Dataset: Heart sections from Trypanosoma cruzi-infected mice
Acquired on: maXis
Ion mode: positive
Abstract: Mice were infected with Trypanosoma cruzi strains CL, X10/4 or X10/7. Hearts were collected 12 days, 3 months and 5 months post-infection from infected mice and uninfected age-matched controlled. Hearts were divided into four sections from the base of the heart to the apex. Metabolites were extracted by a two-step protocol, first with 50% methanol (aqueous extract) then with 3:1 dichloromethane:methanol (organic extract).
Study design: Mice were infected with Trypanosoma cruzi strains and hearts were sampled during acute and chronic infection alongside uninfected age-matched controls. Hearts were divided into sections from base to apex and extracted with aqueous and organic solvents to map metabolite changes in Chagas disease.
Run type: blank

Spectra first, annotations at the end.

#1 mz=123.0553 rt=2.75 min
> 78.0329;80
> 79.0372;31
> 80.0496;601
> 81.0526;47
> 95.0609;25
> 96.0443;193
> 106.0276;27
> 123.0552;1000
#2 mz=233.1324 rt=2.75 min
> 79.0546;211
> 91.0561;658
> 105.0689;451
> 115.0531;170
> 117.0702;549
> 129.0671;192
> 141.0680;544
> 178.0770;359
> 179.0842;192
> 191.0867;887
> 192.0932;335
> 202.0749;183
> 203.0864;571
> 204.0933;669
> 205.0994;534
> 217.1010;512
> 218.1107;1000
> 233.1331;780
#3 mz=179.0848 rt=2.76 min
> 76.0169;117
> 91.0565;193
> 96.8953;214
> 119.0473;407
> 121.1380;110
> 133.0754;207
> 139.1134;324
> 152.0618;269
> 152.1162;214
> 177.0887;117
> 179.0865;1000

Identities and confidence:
1 (123.0553): Composition C6H7N2O+; not identified further. Class: Pyridines and derivatives.
2 (233.1324): Composition C18H17+; not identified further.
3 (179.0848): Not annotated.
